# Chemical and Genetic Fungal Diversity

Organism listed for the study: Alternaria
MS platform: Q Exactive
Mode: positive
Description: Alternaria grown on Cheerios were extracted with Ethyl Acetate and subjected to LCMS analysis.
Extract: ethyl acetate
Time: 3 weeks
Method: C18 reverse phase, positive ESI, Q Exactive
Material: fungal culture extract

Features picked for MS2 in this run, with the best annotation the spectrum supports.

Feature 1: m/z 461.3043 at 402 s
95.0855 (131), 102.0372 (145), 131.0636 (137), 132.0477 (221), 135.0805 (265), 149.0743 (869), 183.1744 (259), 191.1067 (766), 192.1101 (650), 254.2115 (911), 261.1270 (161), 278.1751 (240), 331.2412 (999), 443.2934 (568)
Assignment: Ion C23H45N2O5S+, likely [M+H]+ of C23H44N2O5S; structure open.
Possible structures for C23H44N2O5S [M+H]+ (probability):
  CCCCCCCCCCCC(=O)N(CCC(=O)NCCS)C(=O)C(O)C(C)(C)CO, p=0.24
  CCCCCCCCCCCC(=O)SCCNC(=O)CCNC(=O)C(O)C(C)(C)CO (in silico), p=0.07
  none of these, p=0.69
Peaks:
  95.0855 C7H11+
  102.0372 C4H8NS+
  131.0636 C5H11N2S+
  132.0477 C5H10NOS+
  135.0805 C9H11O+
  149.0743 C5H13N2OS+
  183.1744 C12H23O+
  191.1067 C12H15O2+
  254.2115 C15H28NO2+
  261.1270 C11H21N2O3S+
  331.2412 C17H35N2O2S+
  443.2934 C23H43N2O4S+ loss of H2O

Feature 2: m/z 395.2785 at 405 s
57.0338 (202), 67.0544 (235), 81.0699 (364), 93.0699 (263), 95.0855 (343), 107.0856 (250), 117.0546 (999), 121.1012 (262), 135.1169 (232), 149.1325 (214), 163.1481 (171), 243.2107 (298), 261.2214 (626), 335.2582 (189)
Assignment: The ion is C23H39O5+. Likely class: Glycerolipids.
Peaks:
  57.0338 C3H5O+
  67.0544 C5H7+
  81.0699 C6H9+
  93.0699 C7H9+
  95.0855 C7H11+
  107.0856 C8H11+
  117.0546 C5H9O3+
  121.1012 C9H13+
  135.1169 C10H15+
  149.1325 C11H17+
  163.1481 C12H19+
  243.2107 C18H27+
  261.2214 C18H29O+
  335.2582 C21H35O3+ loss of C2H4O2

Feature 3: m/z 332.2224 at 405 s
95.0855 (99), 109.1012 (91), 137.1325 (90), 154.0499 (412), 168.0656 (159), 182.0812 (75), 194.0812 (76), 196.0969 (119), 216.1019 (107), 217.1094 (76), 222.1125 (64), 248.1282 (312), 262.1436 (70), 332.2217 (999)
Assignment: Best ion formula, uncertain: C20H30NO3+.
Peaks:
  95.0855 C7H11+
  109.1012 C8H13+
  137.1325 C10H17+
  154.0499 C7H8NO3+
  168.0656 C8H10NO3+
  182.0812 C9H12NO3+
  194.0812 C10H12NO3+
  196.0969 C10H14NO3+
  216.1019 C13H14NO2+
  217.1094 C13H15NO2+•
  222.1125 C12H16NO3+
  248.1282 C14H18NO3+ loss of C6H12
  262.1436 C15H20NO3+ loss of C5H10
  332.2217 C20H30NO3+ (precursor)

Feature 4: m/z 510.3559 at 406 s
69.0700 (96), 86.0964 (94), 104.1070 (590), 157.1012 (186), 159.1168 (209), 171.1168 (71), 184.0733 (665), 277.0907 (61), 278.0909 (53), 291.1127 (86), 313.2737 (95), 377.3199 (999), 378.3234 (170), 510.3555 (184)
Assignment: [M+H]+ of LPC 17:0, C25H52NO7P (rule-based lipid annotation).
Peaks:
  69.0700 C5H9+
  86.0964 C5H12N+
  104.1070 C5H14NO+
  157.1012 C12H13+
  159.1168 C12H15+
  171.1168 C13H15+
  184.0733 C5H15NO4P+
  313.2737 C19H37O3+
  510.3555 C25H53NO7P+ (precursor)

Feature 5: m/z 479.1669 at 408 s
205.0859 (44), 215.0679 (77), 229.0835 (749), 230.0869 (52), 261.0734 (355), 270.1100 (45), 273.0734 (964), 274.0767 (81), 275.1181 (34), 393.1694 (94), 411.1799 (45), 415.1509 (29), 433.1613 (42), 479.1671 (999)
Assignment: Ion C25H28NaO8+, likely [M+Na]+ of C25H28O8; structure open.
Peaks:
  205.0859 C12H13O3+
  215.0679 C11H12NaO3+
  229.0835 C12H14NaO3+
  261.0734 C12H14NaO5+
  273.0734 C13H14NaO5+
  393.1694 C24H25O5+ loss of CH3NaO3
  411.1799 C24H27O6+ loss of CHNaO2
  433.1613 C24H26NaO6+ loss of CH2O2
  479.1671 C25H28NaO8+ (precursor)

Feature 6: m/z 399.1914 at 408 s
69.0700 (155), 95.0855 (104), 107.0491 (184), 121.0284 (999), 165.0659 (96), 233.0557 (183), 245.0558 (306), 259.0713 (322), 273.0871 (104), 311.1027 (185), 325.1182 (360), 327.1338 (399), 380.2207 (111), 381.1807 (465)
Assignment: The ion is C22H27N2O5+.
Peaks:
  69.0700 C5H9+
  95.0855 C7H11+
  107.0491 C7H7O+
  121.0284 C7H5O2+
  165.0659 C8H9N2O2+
  233.0557 C11H9N2O4+
  245.0558 C12H9N2O4+
  259.0713 C13H11N2O4+
  273.0871 C14H13N2O4+
  311.1027 C17H15N2O4+ loss of C5H12O
  325.1182 C18H17N2O4+ loss of C4H10O
  327.1338 C18H19N2O4+ loss of C4H8O
  381.1807 C22H25N2O4+ loss of H2O

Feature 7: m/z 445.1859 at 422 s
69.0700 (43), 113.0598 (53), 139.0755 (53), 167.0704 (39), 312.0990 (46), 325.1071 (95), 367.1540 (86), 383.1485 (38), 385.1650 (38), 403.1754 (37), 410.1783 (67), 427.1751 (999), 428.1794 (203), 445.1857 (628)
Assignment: The ion is C24H29O8+.
Peaks:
  69.0700 C5H9+
  113.0598 C6H9O2+
  139.0755 C8H11O2+
  325.1071 C19H17O5+
  367.1540 C22H23O5+ loss of C2H6O3
  427.1751 C24H27O7+ loss of H2O
  445.1857 C24H29O8+ (precursor)

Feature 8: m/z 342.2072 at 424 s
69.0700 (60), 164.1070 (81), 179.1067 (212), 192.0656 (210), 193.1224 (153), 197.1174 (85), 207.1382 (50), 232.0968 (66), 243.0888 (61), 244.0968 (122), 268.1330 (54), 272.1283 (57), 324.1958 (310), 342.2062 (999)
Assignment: The ion is C21H28NO3+.
Peaks:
  69.0700 C5H9+
  164.1070 C10H14NO+
  179.1067 C11H15O2+
  192.0656 C10H10NO3+
  193.1224 C12H17O2+
  197.1174 C11H17O3+
  207.1382 C13H19O2+
  232.0968 C13H14NO3+
  243.0888 C14H13NO3+•
  244.0968 C14H14NO3+ loss of C7H14
  268.1330 C17H18NO2+ loss of C4H10O
  272.1283 C16H18NO3+ loss of C5H10
  324.1958 C21H26NO2+ loss of H2O
  342.2062 C21H28NO3+ (precursor)
